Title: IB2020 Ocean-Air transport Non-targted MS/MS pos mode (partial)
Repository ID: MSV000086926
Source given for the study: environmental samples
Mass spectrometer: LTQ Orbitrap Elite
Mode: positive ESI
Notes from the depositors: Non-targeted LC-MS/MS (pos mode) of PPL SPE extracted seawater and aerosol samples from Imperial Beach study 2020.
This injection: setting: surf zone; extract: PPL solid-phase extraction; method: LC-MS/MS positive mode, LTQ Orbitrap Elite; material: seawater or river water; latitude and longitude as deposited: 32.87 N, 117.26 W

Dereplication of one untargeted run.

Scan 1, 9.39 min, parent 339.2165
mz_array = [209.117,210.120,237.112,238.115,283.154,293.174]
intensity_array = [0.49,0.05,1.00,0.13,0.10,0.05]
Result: Composition C19H31O5+; not identified further. Likely class: Carboxylic acids and derivatives.
Assigned peaks: 209.117 C12H17O3+ | 237.112 C13H17O4+ | 283.154 C15H23O5+ (loss of C4H8) | 293.174 C17H25O4+ (loss of C2H6O)

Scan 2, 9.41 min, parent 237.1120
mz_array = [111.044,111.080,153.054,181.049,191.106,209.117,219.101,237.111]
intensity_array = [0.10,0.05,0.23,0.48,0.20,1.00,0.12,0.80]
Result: Composition C13H17O4+; not identified further.
Assigned peaks: 111.044 C6H7O2+ | 111.080 C7H11O+ | 153.054 C8H9O3+ (loss of C5H8O) | 181.049 C9H9O4+ (loss of C4H8) | 191.106 C12H15O2+ (loss of CH2O2) | 209.117 C12H17O3+ (loss of CO) | 219.101 C13H15O3+ (loss of H2O) | 237.111 precursor

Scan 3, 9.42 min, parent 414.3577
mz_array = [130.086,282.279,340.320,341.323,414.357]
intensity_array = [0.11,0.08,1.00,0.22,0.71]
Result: Composition C24H48NO4+; not identified further.
Assigned peaks: 130.086 C6H12NO2+ | 282.279 C18H36NO+ | 340.320 C21H42NO2+ (loss of C3H6O2) | 414.357 precursor

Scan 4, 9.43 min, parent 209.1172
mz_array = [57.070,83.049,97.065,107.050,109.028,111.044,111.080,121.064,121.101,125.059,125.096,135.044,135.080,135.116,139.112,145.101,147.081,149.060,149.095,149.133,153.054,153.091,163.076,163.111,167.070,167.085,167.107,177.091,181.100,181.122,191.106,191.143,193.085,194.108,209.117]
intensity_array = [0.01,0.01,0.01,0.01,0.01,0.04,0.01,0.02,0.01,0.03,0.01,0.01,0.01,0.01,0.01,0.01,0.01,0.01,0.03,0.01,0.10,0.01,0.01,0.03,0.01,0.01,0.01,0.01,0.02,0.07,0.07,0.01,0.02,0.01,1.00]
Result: Composition C12H17O3+; not identified further.
Assigned peaks: 57.070 C4H9+ | 83.049 C5H7O+ | 97.065 C6H9O+ | 107.050 C7H7O+ | 109.028 C6H5O2+ | 111.044 C6H7O2+ (loss of C6H10O) | 111.080 C7H11O+ (loss of C5H6O2) | 121.064 C8H9O+ (loss of C4H8O2) | 121.101 C9H13+ (loss of C3H4O3) | 125.059 C7H9O2+ (loss of C5H8O) | 125.096 C8H13O+ (loss of C4H4O2) | 135.044 C8H7O2+ (loss of C4H10O) | 135.080 C9H11O+ (loss of C3H6O2) | 135.116 C10H15+ (loss of C2H2O3) | 139.112 C9H15O+ (loss of C3H2O2) | 145.101 C11H13+ (loss of CH2O2 + H2O) | 147.081 C10H11O+ (loss of C2H6O2) | 149.060 C9H9O2+ (loss of C3H8O) | 149.095 C10H13O+ (loss of C2H4O2) | 153.054 C8H9O3+ (loss of C4H8) | 153.091 C9H13O2+ (loss of C3H4O) | 163.076 C10H11O2+ (loss of C2H6O) | 163.111 C11H15O+ (loss of CH2O2) | 167.070 C9H11O3+ (loss of C3H6) | 167.107 C10H15O2+ (loss of C2H2O) | 177.091 C11H13O2+ (loss of CH4O) | 181.122 C11H17O2+ (loss of CO) | 191.106 C12H15O2+ (loss of H2O) | 193.085 C11H13O3+ (loss of CH4) | 209.117 precursor

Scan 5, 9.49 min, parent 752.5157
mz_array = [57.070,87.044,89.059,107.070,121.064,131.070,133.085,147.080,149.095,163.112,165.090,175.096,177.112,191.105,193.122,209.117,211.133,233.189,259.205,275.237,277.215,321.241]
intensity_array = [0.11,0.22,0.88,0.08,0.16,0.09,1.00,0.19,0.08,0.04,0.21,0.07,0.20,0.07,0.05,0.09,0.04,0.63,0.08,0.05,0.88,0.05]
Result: C38H74NO13+; most likely C38H70O13 as [M+NH4]+. No structure assigned.
Assigned peaks: 57.070 C4H9+ | 87.044 C4H7O2+ | 89.059 C4H9O2+ | 107.070 C4H11O3+ | 121.064 C8H9O+ | 131.070 C6H11O3+ | 133.085 C6H13O3+ | 147.080 C10H11O+ | 149.095 C10H13O+ | 163.112 C11H15O+ | 165.090 C10H13O2+ | 175.096 C8H15O4+ | 177.112 C8H17O4+ | 191.105 C12H15O2+ | 193.122 C12H17O2+ | 209.117 C12H17O3+ | 211.133 C12H19O3+ | 233.189 C16H25O+ | 259.205 C18H27O+ | 277.215 C18H29O2+ | 321.241 C20H33O3+
Structure candidates for C38H70O13 [M+NH4]+, most likely first: CC(C)(C)CC(C)(C)c1ccc(OCCOCCOCCOCCOCCOCCOCCOCCOCCOCCOCCOCCO)cc1: 0.48 | CCCCCCCCc1ccc(OCCOCCOCCOCCOCCOCCOCCOCCOCCOCCOCCOCCO)cc1: 0.12 | something else: 0.40

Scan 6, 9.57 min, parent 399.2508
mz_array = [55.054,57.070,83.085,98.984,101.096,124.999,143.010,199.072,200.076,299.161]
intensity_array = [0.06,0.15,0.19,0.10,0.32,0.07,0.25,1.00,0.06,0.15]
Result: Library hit: Tri(butoxyethyl)phosphate; C18H39O7P; [M+H]+; CCCCOCCOP(=O)(OCCOCCCC)OCCOCCCC. Compound class: Organic phosphoric acids and derivatives.
Assigned peaks: 57.070 C4H9+ | 83.085 C6H11+ | 98.984 H4O4P+ | 101.096 C6H13O+ | 124.999 C2H6O4P+ | 143.010 C2H8O5P+ | 199.072 C6H16O5P+ | 299.161 C12H28O6P+

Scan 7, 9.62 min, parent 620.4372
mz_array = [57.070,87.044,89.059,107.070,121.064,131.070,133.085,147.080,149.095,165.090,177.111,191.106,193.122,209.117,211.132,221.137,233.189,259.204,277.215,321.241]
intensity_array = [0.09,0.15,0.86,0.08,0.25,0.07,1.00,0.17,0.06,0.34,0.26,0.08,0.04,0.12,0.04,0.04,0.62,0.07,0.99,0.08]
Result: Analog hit: Nonoxynol-9 | CCCCCCCCCc1ccc(OCCOCCOCCOCCOCCOCCOCCOCCOCCO)cc1 | [M+NH4]+ | delta -14.0157 | -CH2. Formula C32H58O10, [M+NH4]+. Suggests one CH2 fewer (demethylated form or lower homolog). The scaffold is a hypothesis.
Assigned peaks: 57.070 C4H9+ | 87.044 C4H7O2+ | 89.059 C4H9O2+ | 107.070 C4H11O3+ | 121.064 C8H9O+ | 131.070 C6H11O3+ | 133.085 C6H13O3+ | 147.080 C10H11O+ | 149.095 C10H13O+ | 165.090 C10H13O2+ | 177.111 C8H17O4+ | 191.106 C12H15O2+ | 193.122 C12H17O2+ | 209.117 C12H17O3+ | 211.132 C12H19O3+ | 221.137 C10H21O5+ | 233.189 C16H25O+ | 277.215 C18H29O2+ | 321.241 C20H33O3+

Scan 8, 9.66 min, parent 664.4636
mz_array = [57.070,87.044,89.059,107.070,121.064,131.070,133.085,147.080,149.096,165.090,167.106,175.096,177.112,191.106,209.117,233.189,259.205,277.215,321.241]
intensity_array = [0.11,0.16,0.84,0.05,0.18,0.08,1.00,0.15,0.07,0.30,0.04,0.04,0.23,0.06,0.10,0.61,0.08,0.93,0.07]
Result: Level 3: related to the [M+NH4]+ ion of Nonoxynol-9, CCCCCCCCCc1ccc(OCCOCCOCCOCCOCCOCCOCCOCCOCCO)cc1, with +CH2O (+30.0106 Da). Ion C34H66NO11+, neutral C34H62O11. The link is tentative.
Assigned peaks: 57.070 C4H9+ | 87.044 C4H7O2+ | 89.059 C4H9O2+ | 107.070 C4H11O3+ | 121.064 C8H9O+ | 131.070 C6H11O3+ | 133.085 C6H13O3+ | 147.080 C10H11O+ | 149.096 C10H13O+ | 165.090 C10H13O2+ | 175.096 C8H15O4+ | 177.112 C8H17O4+ | 191.106 C12H15O2+ | 209.117 C12H17O3+ | 277.215 C18H29O2+ | 321.241 C20H33O3+

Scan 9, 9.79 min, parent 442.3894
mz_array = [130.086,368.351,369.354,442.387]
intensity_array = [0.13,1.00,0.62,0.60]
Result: Composition C26H52NO4+; not identified further.
Assigned peaks: 130.086 C6H12NO2+ | 368.351 C23H46NO2+ (loss of C3H6O2) | 442.387 precursor

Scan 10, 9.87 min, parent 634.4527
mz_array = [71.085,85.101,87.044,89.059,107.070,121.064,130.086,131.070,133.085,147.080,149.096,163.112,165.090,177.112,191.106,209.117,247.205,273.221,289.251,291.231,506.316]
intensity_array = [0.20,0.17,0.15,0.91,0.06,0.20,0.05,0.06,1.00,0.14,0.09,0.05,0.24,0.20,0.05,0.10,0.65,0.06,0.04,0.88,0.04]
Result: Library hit: Nonoxynol-9; C33H60O10; [M+NH4]+; CCCCCCCCCc1ccc(OCCOCCOCCOCCOCCOCCOCCOCCOCCO)cc1. Class: Benzenoids > Phenol ethers.
Assigned peaks: 71.085 C5H11+ (*CCCCC) | 85.101 C6H13+ (*CCCCCC) | 87.044 C4H7O2+ | 89.059 C4H9O2+ (*CCOCCO) | 107.070 C4H11O3+ (*OCCOCCO) | 121.064 C8H9O+ | 131.070 C6H11O3+ | 133.085 C6H13O3+ (*CCOCCOCCO) | 147.080 C10H11O+ | 149.096 C10H13O+ | 163.112 C11H15O+ | 165.090 C10H13O2+ | 177.112 C8H17O4+ (*CCOCCOCCOCCO) | 191.106 C12H15O2+ | 209.117 C12H17O3+ | 247.205 C17H27O+ (*CCOc1ccc(CCCCCCCCC)cc1) | 273.221 C19H29O+ | 291.231 C19H31O2+ (*CCOCCOc1ccc(CCCCCCCCC)cc1)

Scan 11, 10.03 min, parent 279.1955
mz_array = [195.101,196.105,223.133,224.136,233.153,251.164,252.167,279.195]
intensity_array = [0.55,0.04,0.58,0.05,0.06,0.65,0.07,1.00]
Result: Composition C17H27O3+; not identified further. Likely class: Benzene and substituted derivatives.
Assigned peaks: 195.101 C11H15O3+ (loss of C6H12) | 223.133 C13H19O3+ (loss of C4H8) | 233.153 C15H21O2+ (loss of C2H6O) | 251.164 C15H23O3+ (loss of C2H4) | 279.195 precursor

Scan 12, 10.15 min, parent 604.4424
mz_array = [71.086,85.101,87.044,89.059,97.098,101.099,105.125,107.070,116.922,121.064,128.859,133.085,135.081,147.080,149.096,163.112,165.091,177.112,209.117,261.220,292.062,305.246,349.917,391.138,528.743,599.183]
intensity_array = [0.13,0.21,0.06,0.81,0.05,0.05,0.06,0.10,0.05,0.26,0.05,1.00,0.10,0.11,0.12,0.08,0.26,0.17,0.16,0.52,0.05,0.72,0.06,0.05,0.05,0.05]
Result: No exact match. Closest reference: Nonoxynol-9, CCCCCCCCCc1ccc(OCCOCCOCCOCCOCCOCCOCCOCCOCCO)cc1 ([M+NH4]+ 634.4525), shifted by -30.0106 (-CH2O). Likely C32H58O9, observed as [M+NH4]+. Treat the relationship as a lead only.
Assigned peaks: 71.086 C5H11+ | 85.101 C6H13+ | 87.044 C4H7O2+ | 107.070 C4H11O3+ | 121.064 C8H9O+ | 147.080 C10H11O+ | 149.096 C10H13O+ | 163.112 C11H15O+ | 165.091 C10H13O2+ | 209.117 C12H17O3+ | 261.220 C18H29O+ | 305.246 C20H33O2+

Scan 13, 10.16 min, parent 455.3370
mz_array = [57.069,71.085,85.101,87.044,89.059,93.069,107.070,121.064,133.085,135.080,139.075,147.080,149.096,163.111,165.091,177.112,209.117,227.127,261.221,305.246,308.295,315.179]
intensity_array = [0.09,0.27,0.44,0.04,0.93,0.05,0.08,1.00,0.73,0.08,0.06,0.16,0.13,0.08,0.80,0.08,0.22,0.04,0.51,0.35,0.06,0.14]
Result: C26H47O6+; most likely C26H46O6 as [M+H]+. No structure assigned.
Assigned peaks: 57.069 C4H9+ | 71.085 C5H11+ | 85.101 C6H13+ | 87.044 C4H7O2+ | 93.069 C7H9+ | 107.070 C4H11O3+ | 121.064 C8H9O+ | 135.080 C9H11O+ | 139.075 C8H11O2+ | 147.080 C10H11O+ | 149.096 C10H13O+ | 163.111 C11H15O+ | 165.091 C10H13O2+ | 209.117 C12H17O3+ | 227.127 C12H19O4+ | 261.221 C18H29O+ | 305.246 C20H33O2+ | 315.179 C16H27O6+

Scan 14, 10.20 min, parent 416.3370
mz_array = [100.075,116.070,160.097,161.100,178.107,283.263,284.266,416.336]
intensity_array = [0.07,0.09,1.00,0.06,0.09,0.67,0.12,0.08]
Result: C23H46NO5+; most likely C23H45NO5 as [M+H]+. No structure assigned.
Assigned peaks: 100.075 C5H10NO+ | 116.070 C5H10NO2+ | 160.097 C7H14NO3+ | 178.107 C7H16NO4+ | 283.263 C18H35O2+ | 416.336 precursor

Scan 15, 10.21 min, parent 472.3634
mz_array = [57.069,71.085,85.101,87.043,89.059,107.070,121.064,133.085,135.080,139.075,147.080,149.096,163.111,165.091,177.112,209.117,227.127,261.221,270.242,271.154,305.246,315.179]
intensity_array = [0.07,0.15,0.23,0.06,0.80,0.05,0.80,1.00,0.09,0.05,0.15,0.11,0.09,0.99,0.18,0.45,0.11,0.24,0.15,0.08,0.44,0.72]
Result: Composition C26H50NO6+; not identified further. Likely class: Benzene and substituted derivatives.
Assigned peaks: 57.069 C4H9+ | 71.085 C5H11+ | 85.101 C6H13+ | 87.043 C4H7O2+ | 107.070 C4H11O3+ | 121.064 C8H9O+ | 135.080 C9H11O+ | 139.075 C8H11O2+ | 147.080 C10H11O+ | 149.096 C10H13O+ | 163.111 C11H15O+ | 165.091 C10H13O2+ | 209.117 C12H17O3+ | 227.127 C12H19O4+ | 270.242 C16H32NO2+ | 271.154 C14H23O5+ | 315.179 C16H27O6+

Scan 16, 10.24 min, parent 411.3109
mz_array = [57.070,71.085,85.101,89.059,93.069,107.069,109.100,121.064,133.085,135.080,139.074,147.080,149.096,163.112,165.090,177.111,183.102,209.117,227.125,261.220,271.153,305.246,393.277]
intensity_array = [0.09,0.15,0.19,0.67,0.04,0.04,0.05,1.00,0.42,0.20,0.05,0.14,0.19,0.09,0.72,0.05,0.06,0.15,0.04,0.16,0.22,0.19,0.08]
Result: C24H43O5+; most likely C24H42O5 as [M+H]+. No structure assigned.
Assigned peaks: 57.070 C4H9+ | 71.085 C5H11+ | 85.101 C6H13+ | 93.069 C7H9+ | 107.069 C4H11O3+ | 109.100 C8H13+ | 121.064 C8H9O+ | 135.080 C9H11O+ | 139.074 C8H11O2+ | 147.080 C10H11O+ | 149.096 C10H13O+ | 163.112 C11H15O+ | 165.090 C10H13O2+ | 183.102 C10H15O3+ | 209.117 C12H17O3+ | 261.220 C18H29O+ | 271.153 C14H23O5+ | 305.246 C20H33O2+

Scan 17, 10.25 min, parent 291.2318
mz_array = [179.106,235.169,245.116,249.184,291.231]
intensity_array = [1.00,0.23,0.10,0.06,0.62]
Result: C19H31O2+; most likely C19H30O2 as [M+H]+. No structure assigned.
Assigned peaks: 179.106 C11H15O2+ | 235.169 C15H23O2+ (loss of C4H8) | 249.184 C16H25O2+ (loss of C3H6) | 291.231 precursor
Structure candidates for C19H30O2 [M+H]+, most likely first: 1-(3,5-ditert-butyl-4-hydroxyphenyl)pentan-1-one, CCCCC(=O)c1cc(C(C)(C)C)c(O)c(C(C)(C)C)c1: 0.10 | something else: 0.90

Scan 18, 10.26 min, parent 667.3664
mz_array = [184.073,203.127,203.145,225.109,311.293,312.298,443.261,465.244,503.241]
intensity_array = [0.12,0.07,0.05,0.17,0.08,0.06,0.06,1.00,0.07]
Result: C33H56NaO12+; most likely C33H56O12 as [M+Na]+. No structure assigned. Likely class: Glycerolipids.
Assigned peaks: 184.073 C9H12O4+• | 203.127 C10H19O4+ | 225.109 C10H18NaO4+ | 311.293 C20H39O2+ | 443.261 C23H39O8+ | 465.244 C23H38NaO8+
Structure candidates for C33H56O12 [M+Na]+, most likely first: COC(=O)CCCCCCCC(=O)OCC(COC(=O)CCCCCCCC(=O)OC)OC(=O)CCCCCCCC(=O)OC (in silico): 0.18 | something else: 0.82
